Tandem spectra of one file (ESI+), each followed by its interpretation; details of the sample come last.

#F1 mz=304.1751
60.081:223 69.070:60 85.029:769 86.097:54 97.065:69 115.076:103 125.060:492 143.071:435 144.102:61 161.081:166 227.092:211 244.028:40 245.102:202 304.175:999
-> Fragments are those of a acylcarnitine. Mass fits CAR 7:1;O2, C14H25NO6, as [M+H]+. Retention time: 1.4 min.
Peak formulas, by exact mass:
60.081 C3H10N+
69.070 C5H9+
85.029 C4H5O2+
86.097 C5H12N+
97.065 C6H9O+
115.076 C6H11O2+
125.060 C7H9O2+
143.071 C7H11O3+
144.102 C7H14NO2+
161.081 C7H13O4+
227.092 C11H15O5+ (loss of C3H11NO)
245.102 C11H17O6+ (loss of C3H9N)
304.175 C14H26NO6+ (precursor)

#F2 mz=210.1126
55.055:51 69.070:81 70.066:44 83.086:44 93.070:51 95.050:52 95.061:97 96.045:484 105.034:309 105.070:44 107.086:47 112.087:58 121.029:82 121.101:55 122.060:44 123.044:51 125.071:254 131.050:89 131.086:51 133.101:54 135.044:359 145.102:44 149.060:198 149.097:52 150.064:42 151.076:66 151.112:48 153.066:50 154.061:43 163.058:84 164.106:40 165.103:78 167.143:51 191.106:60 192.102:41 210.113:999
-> Ion formula C11H16NO3+; adduct and structure open. Estimated probability 0.99. Retention time: 1.4 min.
Peak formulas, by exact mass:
55.055 C4H7+
69.070 C5H9+
70.066 C4H8N+
83.086 C6H11+
93.070 C7H9+
95.050 C6H7O+
96.045 C5H6NO+
105.034 C7H5O+
105.070 C8H9+
107.086 C8H11+
121.029 C7H5O2+ (loss of C4H11NO)
121.101 C9H13+ (loss of C2H3NO3)
122.060 C7H8NO+ (loss of C4H8O2)
123.044 C7H7O2+ (loss of C4H9NO)
131.050 C9H7O+ (loss of C2H9NO2)
131.086 C10H11+ (loss of CH5NO3)
133.101 C10H13+ (loss of CH3NO3)
135.044 C8H7O2+ (loss of C3H9NO)
149.060 C9H9O2+ (loss of C2H7NO)
149.097 C10H13O+ (loss of CH3NO2)
151.076 C9H11O2+ (loss of C2H5NO)
151.112 C10H15O+ (loss of CHNO2)
192.102 C11H14NO2+ (loss of H2O)
210.113 C11H16NO3+ (precursor)

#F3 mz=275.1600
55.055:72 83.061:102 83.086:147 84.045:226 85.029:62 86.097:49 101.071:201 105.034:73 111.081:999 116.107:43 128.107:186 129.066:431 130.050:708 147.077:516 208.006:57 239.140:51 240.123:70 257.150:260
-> Likely formula C12H22N2O5 ([M+H]+, ion C12H23N2O5+). Class: Carboxylic acids and derivatives. Estimated probability 0.96. Retention time: 1.4 min.
Chance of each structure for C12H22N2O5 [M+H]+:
N(2)-(3-hydroxy-3-methylhexanoyl)-glutamine, CCCC(C)(O)CC(=O)NC(CCC(N)=O)C(=O)O 0.06
5-amino-2-(3-hydroxyheptanoylamino)-5-oxopentanoic acid, CCCCC(O)CC(=O)NC(CCC(N)=O)C(=O)O (in silico) 0.04
other 0.90
Peak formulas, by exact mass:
55.055 C4H7+
83.061 C4H7N2+
83.086 C6H11+
84.045 C4H6NO+
85.029 C4H5O2+
86.097 C5H12N+
101.071 C4H9N2O+
105.034 C7H5O+
111.081 C7H11O+
116.107 C6H14NO+
128.107 C7H14NO+
129.066 C5H9N2O2+
130.050 C5H8NO3+
147.077 C5H11N2O3+
239.140 C12H19N2O3+ (loss of 2 H2O)
240.123 C12H18NO4+ (loss of H2O + NH3)
257.150 C12H21N2O4+ (loss of H2O)

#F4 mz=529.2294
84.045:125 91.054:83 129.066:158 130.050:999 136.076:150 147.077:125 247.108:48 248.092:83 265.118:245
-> Ion formula C26H33N4O8+; adduct and structure open. Class: Carboxylic acids and derivatives. Estimated probability 1.00. Retention time: 1.7 min.
Chance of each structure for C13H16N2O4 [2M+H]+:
Phenylacetylglutamine, NC(=O)CCC(NC(=O)Cc1ccccc1)C(=O)O 0.30
other 0.70
Peak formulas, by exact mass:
84.045 C4H6NO+
91.054 C7H7+
129.066 C5H9N2O2+
130.050 C5H8NO3+
136.076 C8H10NO+
147.077 C5H11N2O3+
247.108 C13H15N2O3+
248.092 C13H14NO4+
265.118 C13H17N2O4+

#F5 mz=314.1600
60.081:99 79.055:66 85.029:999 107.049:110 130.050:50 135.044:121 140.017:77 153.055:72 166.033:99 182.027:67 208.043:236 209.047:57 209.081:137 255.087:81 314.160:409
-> Ion formula C15H24NO6+; adduct and structure open. Class: Fatty Acyls. Estimated probability 1.00. Retention time: 1.5 min.
Peak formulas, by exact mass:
60.081 C3H10N+
79.055 C6H7+
85.029 C4H5O2+
107.049 C7H7O+
130.050 C5H8NO3+
135.044 C8H7O2+
153.055 C8H9O3+
209.081 C11H13O4+
255.087 C12H15O6+ (loss of C3H9N)
314.160 C15H24NO6+ (precursor)

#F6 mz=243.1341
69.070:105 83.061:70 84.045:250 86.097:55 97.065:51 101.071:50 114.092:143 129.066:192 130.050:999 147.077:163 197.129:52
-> Likely formula C11H18N2O4 ([M+H]+, ion C11H19N2O4+). Class: Carboxylic acids and derivatives. Estimated probability 0.74. Retention time: 1.8 min.
Peak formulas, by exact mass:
69.070 C5H9+
83.061 C4H7N2+
84.045 C4H6NO+
86.097 C5H12N+
97.065 C6H9O+
101.071 C4H9N2O+
114.092 C6H12NO+
129.066 C5H9N2O2+
130.050 C5H8NO3+
147.077 C5H11N2O3+ (loss of C6H8O)
197.129 C10H17N2O2+ (loss of CH2O2)

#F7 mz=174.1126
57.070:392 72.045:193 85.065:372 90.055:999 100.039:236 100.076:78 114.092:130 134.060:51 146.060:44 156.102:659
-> Ion formula C8H16NO3+; adduct and structure open. Class: Carboxylic acids and derivatives. Estimated probability 1.00. Retention time: 1.5 min.
Peak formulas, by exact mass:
57.070 C4H9+
72.045 C3H6NO+
85.065 C5H9O+ (loss of C3H7NO2)
90.055 C3H8NO2+ (loss of C5H8O)
100.039 C4H6NO2+ (loss of C4H10O)
100.076 C5H10NO+ (loss of C3H6O2)
114.092 C6H12NO+ (loss of C2H4O2)
156.102 C8H14NO2+ (loss of H2O)

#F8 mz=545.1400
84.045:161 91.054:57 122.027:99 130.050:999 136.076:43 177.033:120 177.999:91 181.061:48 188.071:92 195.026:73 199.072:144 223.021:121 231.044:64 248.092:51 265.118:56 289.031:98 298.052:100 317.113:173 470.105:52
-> Likely formula C21H28N4O9S2 ([M+H]+, ion C21H29N4O9S2+). Class: Carboxylic acids and derivatives. Estimated probability 0.99. Retention time: 1.7 min.
Chance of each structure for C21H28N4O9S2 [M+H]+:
NC(CSSCC(NC(=O)CCC(NC(=O)Cc1ccccc1)C(=O)O)C(=O)NCC(=O)O)C(=O)O (in silico) 0.20
other 0.80
Peak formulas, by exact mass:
84.045 C4H6NO+
91.054 C7H7+
122.027 C3H8NO2S+
130.050 C5H8NO3+
136.076 C8H10NO+
181.061 C8H9N2O3+
188.071 C11H10NO2+
199.072 C8H11N2O4+
248.092 C13H14NO4+
265.118 C13H17N2O4+
470.105 C19H24N3O7S2+ (loss of C2H5NO2)

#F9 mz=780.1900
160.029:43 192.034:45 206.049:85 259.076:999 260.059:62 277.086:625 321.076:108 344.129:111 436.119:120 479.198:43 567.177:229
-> No annotation. Retention time: 1.6 min.

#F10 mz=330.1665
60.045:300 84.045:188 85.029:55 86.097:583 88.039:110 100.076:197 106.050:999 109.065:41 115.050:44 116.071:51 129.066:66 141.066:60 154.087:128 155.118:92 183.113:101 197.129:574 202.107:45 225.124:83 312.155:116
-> Ion formula C14H24N3O6+; adduct and structure open. Class: Carboxylic acids and derivatives. Estimated probability 1.00. Retention time: 1.4 min.
Chance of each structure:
Glu-Leu-Ser, CC(C)CC(NC(=O)C(N)CCC(=O)O)C(=O)NC(CO)C(=O)O as [M+H-H2O]+ 0.12
CC(C)CC(NC(=O)C1CCC(=O)N1)C(=O)NC(CO)C(=O)O as [M+H]+ (in silico) 0.07
Glu-Ile-Ser, CCC(C)C(NC(=O)C(N)CCC(=O)O)C(=O)NC(CO)C(=O)O as [M+H-H2O]+ 0.04
other 0.77
Peak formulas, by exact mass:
60.045 C2H6NO+
84.045 C4H6NO+
85.029 C4H5O2+
86.097 C5H12N+
88.039 C3H6NO2+
100.076 C5H10NO+
106.050 C3H8NO3+
109.065 C7H9O+
115.050 C4H7N2O2+
116.071 C5H10NO2+
129.066 C5H9N2O2+
141.066 C6H9N2O2+
154.087 C8H12NO2+
155.118 C8H15N2O+
183.113 C9H15N2O2+
197.129 C10H17N2O2+
202.107 C9H16NO4+
225.124 C11H17N2O3+
312.155 C14H22N3O5+ (loss of H2O)

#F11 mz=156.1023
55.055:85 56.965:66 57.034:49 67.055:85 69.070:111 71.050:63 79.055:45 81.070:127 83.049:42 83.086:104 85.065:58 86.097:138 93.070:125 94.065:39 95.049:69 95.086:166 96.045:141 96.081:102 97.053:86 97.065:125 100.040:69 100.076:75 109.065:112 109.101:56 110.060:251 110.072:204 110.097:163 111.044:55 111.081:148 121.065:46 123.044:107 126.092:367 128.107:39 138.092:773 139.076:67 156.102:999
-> Ion formula C8H14NO2+; adduct and structure open. Estimated probability 0.99. Retention time: 1.5 min.
Peak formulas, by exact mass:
55.055 C4H7+
57.034 C3H5O+ (loss of C5H9NO)
67.055 C5H7+ (loss of C3H7NO2)
69.070 C5H9+ (loss of C3H5NO2)
71.050 C4H7O+ (loss of C4H7NO)
79.055 C6H7+ (loss of C2H7NO2)
81.070 C6H9+ (loss of C2H5NO2)
83.049 C5H7O+ (loss of C3H7NO)
83.086 C6H11+ (loss of C2H3NO2)
85.065 C5H9O+ (loss of C3H5NO)
86.097 C5H12N+ (loss of C3H2O2)
93.070 C7H9+ (loss of CH5NO2)
94.065 C6H8N+ (loss of C2H6O2)
95.049 C6H7O+ (loss of C2H7NO)
95.086 C7H11+ (loss of CH3NO2)
96.045 C5H6NO+ (loss of C3H8O)
96.081 C6H10N+ (loss of C2H4O2)
97.065 C6H9O+ (loss of C2H5NO)
100.040 C4H6NO2+ (loss of C4H8)
100.076 C5H10NO+ (loss of C3H4O)
109.065 C7H9O+ (loss of CH5NO)
110.060 C6H8NO+ (loss of C2H6O)
110.097 C7H12N+ (loss of CH2O2)
111.044 C6H7O2+ (loss of C2H7N)
111.081 C7H11O+ (loss of CH3NO)
121.065 C8H9O+ (loss of H2O + NH3)
126.092 C7H12NO+ (loss of CH2O)
128.107 C7H14NO+ (loss of CO)
138.092 C8H12NO+ (loss of H2O)
139.076 C8H11O2+ (loss of NH3)
156.102 C8H14NO2+ (precursor)

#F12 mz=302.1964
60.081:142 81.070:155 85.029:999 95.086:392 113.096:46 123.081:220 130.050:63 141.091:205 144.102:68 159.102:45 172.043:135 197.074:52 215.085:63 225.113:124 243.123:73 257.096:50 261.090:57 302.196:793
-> Fragments are those of a acylcarnitine. Mass fits CAR 8:1;O, C15H27NO5, as [M+H]+. Only the carbons, unsaturation and extra oxygens of the chain are known. Retention time: 1.8 min.
Peak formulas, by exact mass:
60.081 C3H10N+
81.070 C6H9+
85.029 C4H5O2+
95.086 C7H11+
113.096 C7H13O+
123.081 C8H11O+
130.050 C5H8NO3+
141.091 C8H13O2+
144.102 C7H14NO2+
159.102 C8H15O3+
225.113 C12H17O4+ (loss of C3H11NO)
243.123 C12H19O5+ (loss of C3H9N)
302.196 C15H28NO5+ (precursor)

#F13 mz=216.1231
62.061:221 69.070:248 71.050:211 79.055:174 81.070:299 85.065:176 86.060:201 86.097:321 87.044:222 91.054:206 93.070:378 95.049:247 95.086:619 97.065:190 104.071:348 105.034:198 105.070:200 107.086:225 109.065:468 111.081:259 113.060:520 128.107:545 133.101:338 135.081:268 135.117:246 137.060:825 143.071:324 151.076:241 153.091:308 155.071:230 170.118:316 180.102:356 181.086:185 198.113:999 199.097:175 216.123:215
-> Ion formula C10H18NO4+; adduct and structure open. Estimated probability 1.00. Retention time: 1.5 min.
Peak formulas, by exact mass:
62.061 C2H8NO+
69.070 C5H9+
71.050 C4H7O+
79.055 C6H7+
81.070 C6H9+
85.065 C5H9O+
86.060 C4H8NO+
86.097 C5H12N+
87.044 C4H7O2+
91.054 C7H7+
93.070 C7H9+
95.049 C6H7O+
95.086 C7H11+
97.065 C6H9O+
104.071 C4H10NO2+
105.034 C7H5O+
105.070 C8H9+
107.086 C8H11+
109.065 C7H9O+
111.081 C7H11O+
113.060 C6H9O2+
128.107 C7H14NO+ (loss of C3H4O3)
135.081 C9H11O+ (loss of CH7NO3)
137.060 C8H9O2+ (loss of C2H9NO2)
143.071 C7H11O3+ (loss of C3H7NO)
151.076 C9H11O2+ (loss of CH7NO2)
153.091 C9H13O2+ (loss of CH5NO2)
155.071 C8H11O3+ (loss of C2H7NO)
170.118 C9H16NO2+ (loss of CH2O2)
180.102 C10H14NO2+ (loss of 2 H2O)
181.086 C10H13O3+ (loss of H2O + NH3)
198.113 C10H16NO3+ (loss of H2O)
199.097 C10H15O4+ (loss of NH3)
216.123 C10H18NO4+ (precursor)

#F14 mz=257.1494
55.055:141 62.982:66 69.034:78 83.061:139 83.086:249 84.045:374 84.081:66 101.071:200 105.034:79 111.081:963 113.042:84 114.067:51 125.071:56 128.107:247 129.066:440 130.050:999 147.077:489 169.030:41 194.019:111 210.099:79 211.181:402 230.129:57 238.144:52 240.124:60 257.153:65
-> Ion formula C12H21N2O4+; adduct and structure open. Class: Carboxylic acids and derivatives. Estimated probability 1.00. Retention time: 1.4 min.
Peak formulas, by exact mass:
55.055 C4H7+
69.034 C4H5O+
83.061 C4H7N2+
83.086 C6H11+
84.045 C4H6NO+
84.081 C5H10N+
101.071 C4H9N2O+
105.034 C7H5O+
111.081 C7H11O+
125.071 C6H9N2O+
128.107 C7H14NO+
129.066 C5H9N2O2+
130.050 C5H8NO3+
147.077 C5H11N2O3+
240.124 C12H18NO4+ (loss of NH3)
257.153 C12H21N2O4+ (precursor)

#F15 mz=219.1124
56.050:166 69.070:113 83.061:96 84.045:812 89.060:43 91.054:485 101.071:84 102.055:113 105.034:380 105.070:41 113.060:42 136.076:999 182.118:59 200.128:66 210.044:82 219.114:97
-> Likely formula C12H14N2O2 ([M+H]+, ion C12H15N2O2+). Estimated probability 0.84. Retention time: 1.6 min.
Peak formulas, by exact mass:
56.050 C3H6N+
69.070 C5H9+
83.061 C4H7N2+
84.045 C4H6NO+
91.054 C7H7+
101.071 C4H9N2O+
102.055 C4H8NO2+
105.034 C7H5O+
105.070 C8H9+
113.060 C6H9O2+
136.076 C8H10NO+ (loss of C4H5NO)
219.114 C12H15N2O2+ (precursor)

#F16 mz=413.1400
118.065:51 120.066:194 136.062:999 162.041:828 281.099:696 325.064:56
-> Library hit: N6-Threonylcarbamoyladenosine; C15H20N6O8; [M+H]+; CC(O)C(NC(=O)Nc1ncnc2c1ncn2C1OC(CO)C(O)C1O)C(=O)O. Compound class: Nucleosides, nucleotides, and analogues / Purine nucleosides. Retention time: 1.5 min.
Peak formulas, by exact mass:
120.066 C4H10NO3+ (piece *NC(C(=O)O)C(C)O)
136.062 C5H6N5+ protonated adenine
162.041 C6H4N5O+
281.099 C10H13N6O4+ (piece *n1cnc2c(NC(=O)NC(C(=O)O)C(C)O)ncnc21)

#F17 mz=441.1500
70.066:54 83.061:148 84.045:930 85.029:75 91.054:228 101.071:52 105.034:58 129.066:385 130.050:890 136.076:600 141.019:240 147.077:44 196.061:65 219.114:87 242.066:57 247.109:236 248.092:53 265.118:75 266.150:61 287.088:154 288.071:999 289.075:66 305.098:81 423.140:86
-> Likely formula C19H24N2O10 ([M+H]+, ion C19H25N2O10+). Class: Carboxylic acids and derivatives. Estimated probability 0.98. Retention time: 1.4 min.
Chance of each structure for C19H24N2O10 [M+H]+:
NC(=O)CCC(NC(=O)Cc1ccccc1)C(=O)OC1OC(C(=O)O)C(O)C(O)C1O (in silico) 0.13
other 0.87
Peak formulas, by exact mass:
70.066 C4H8N+
83.061 C4H7N2+
84.045 C4H6NO+
85.029 C4H5O2+
91.054 C7H7+
101.071 C4H9N2O+
105.034 C7H5O+
129.066 C5H9N2O2+
130.050 C5H8NO3+
136.076 C8H10NO+
141.019 C6H5O4+
147.077 C5H11N2O3+
196.061 C9H10NO4+
219.114 C12H15N2O2+
242.066 C10H12NO6+
247.109 C13H15N2O3+
248.092 C13H14NO4+
265.118 C13H17N2O4+
287.088 C11H15N2O7+
288.071 C11H14NO8+
305.098 C11H17N2O8+
423.140 C19H23N2O9+ (loss of H2O)

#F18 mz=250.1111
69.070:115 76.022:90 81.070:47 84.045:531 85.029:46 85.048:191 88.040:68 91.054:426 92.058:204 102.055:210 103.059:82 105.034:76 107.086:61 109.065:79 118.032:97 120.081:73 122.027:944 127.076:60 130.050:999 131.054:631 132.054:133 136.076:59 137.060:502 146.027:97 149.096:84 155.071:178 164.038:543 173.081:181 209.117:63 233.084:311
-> Likely formula C10H19NO4S ([M+H]+, ion C10H20NO4S+). Class: Carboxylic acids and derivatives. Estimated probability 0.97. Retention time: 1.5 min.
Chance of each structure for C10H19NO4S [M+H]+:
N-acetylfelinine*, CC(=O)NC(CSC(C)(C)CCO)C(=O)O 0.26
other 0.74
Peak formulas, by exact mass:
69.070 C5H9+
76.022 C2H6NS+
81.070 C6H9+
84.045 C4H6NO+
85.029 C4H5O2+
88.040 C3H6NO2+
91.054 C7H7+
102.055 C4H8NO2+
105.034 C7H5O+
107.086 C8H11+
109.065 C7H9O+
118.032 C4H8NOS+
120.081 C8H10N+
122.027 C3H8NO2S+
127.076 C7H11O2+
130.050 C5H8NO3+
136.076 C8H10NO+
137.060 C8H9O2+
146.027 C5H8NO2S+
149.096 C10H13O+
155.071 C8H11O3+ (loss of C2H9NOS)
164.038 C5H10NO3S+ (loss of C5H10O)
173.081 C8H13O4+ (loss of C2H7NS)
233.084 C10H17O4S+ (loss of NH3)

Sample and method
Sample origin: Homo sapiens
MS platform: Q Exactive
This injection: method: C18 positive ESI, Q Exactive; material: urine; clinical group: healthy; extract: methanol
Dataset: Amerindians UrbanizationGradient
